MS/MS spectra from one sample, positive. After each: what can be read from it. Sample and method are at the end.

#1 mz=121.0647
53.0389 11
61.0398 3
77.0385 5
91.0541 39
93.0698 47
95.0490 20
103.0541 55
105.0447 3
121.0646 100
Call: Fragment formulas: 103.0541 C8H7+, 95.0490 C6H7O+, 93.0698 C7H9+, 91.0541 C7H7+, 77.0385 C6H5+, 53.0389 C4H5+. Ion formula C8H9O+; adduct and structure open. (p = 1.00). Observed at 0.3 min.

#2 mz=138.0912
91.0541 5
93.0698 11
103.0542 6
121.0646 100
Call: Fragment formulas: 121.0646 C8H9O+, 103.0542 C8H7+, 93.0698 C7H9+, 91.0541 C7H7+. Ion formula C8H12NO+; adduct and structure open. Class: Benzene and substituted derivatives. (p = 1.00). Observed at 0.3 min.

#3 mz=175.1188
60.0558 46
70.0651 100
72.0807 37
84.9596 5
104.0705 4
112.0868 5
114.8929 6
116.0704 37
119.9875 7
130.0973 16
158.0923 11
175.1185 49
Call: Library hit: Arginine; C6H14N4O2; [M+H]+; N=C(N)NCCCC(N)C(=O)O. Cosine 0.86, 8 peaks. Observed at 0.3 min.

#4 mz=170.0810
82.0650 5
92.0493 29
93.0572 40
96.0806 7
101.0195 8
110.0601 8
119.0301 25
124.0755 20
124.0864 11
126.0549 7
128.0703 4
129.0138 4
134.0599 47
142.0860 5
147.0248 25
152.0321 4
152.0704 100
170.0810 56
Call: Ion C8H12NO3+, likely [M+H]+ of C8H11NO3; structure open. (p = 0.77). Observed at 0.3 min.
Structure candidates for C8H11NO3 [M+H]+, most likely first: 0.18 pyridoxine, Cc1ncc(CO)c(CO)c1O; 0.04 1-pyridin-3-ylpropane-1,2,3-triol, OCC(O)C(O)c1cccnc1; 0.78 other

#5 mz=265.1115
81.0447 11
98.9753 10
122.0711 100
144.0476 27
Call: Ion formula C12H17N4OS+; adduct and structure open. (p = 1.00). Observed at 0.3 min.

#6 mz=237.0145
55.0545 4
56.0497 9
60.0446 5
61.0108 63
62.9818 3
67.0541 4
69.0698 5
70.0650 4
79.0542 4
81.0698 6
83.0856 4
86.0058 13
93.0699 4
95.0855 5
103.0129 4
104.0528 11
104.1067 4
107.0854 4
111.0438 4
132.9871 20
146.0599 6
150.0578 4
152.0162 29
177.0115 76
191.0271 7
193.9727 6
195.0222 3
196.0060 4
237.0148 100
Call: Fragments: 191.0271 C9H7N2OS+, 177.0115 C8H5N2OS+, 152.0162 C7H6NOS+, 146.0599 C9H8NO+, 86.0058 C3H4NS+, 61.0108 C2H5S+. Ion C10H9N2OS2+, likely [M+H]+ of C10H8N2OS2; structure open. Class: Benzothiazoles. (p = 0.93). Observed at 0.3 min.
Structure candidates for C10H8N2OS2 [M+H]+, most likely first: 0.52 2-(4,5-dihydro-1,3-thiazol-2-yl)-1,3-benzothiazol-6-ol, Oc1ccc2nc(C3=NCCS3)sc2c1; 0.04 2-(4,5-dihydro-1,3-thiazol-2-yl)-1,2-benzothiazol-3-one, O=c1c2ccccc2sn1C1=NCCS1; 0.04 2-(4,5-dihydro-1,3-thiazol-2-yl)-1,3-benzothiazol-4-ol, Oc1cccc2sc(C3=NCCS3)nc12; 0.40 other

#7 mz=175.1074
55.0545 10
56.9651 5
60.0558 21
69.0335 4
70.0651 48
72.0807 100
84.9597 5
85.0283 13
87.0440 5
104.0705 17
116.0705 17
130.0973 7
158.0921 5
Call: Ion C7H15N2O3+, likely [M+H]+ of C7H14N2O3; structure open. (p = 0.80). Observed at 0.4 min.

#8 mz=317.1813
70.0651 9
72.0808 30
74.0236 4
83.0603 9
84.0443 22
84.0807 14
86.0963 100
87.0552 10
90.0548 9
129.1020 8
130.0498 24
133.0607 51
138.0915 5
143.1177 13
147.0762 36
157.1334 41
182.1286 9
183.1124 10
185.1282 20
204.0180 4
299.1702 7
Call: Ion C13H25N4O5+, likely [M+H]+ of C13H24N4O5; structure open. (p = 0.97). Observed at 0.4 min.
Structure candidates for C13H24N4O5 [M+H]+, most likely first: 0.09 Gly-Ile-Gln, CCC(C)C(NC(=O)CN)C(=O)NC(CCC(N)=O)C(=O)O; 0.05 Gly-Leu-Gln, CC(C)CC(NC(=O)CN)C(=O)NC(CCC(N)=O)C(=O)O; 0.04 Leu-Ala-Asn, CC(C)CC(N)C(=O)NC(C)C(=O)NC(CC(N)=O)C(=O)O; 0.82 other

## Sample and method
Organism or sample type: Mus musculus
Instrument: Q Exactive
This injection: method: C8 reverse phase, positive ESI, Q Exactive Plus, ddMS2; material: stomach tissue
Title: Mice GIMap Stomach Positive
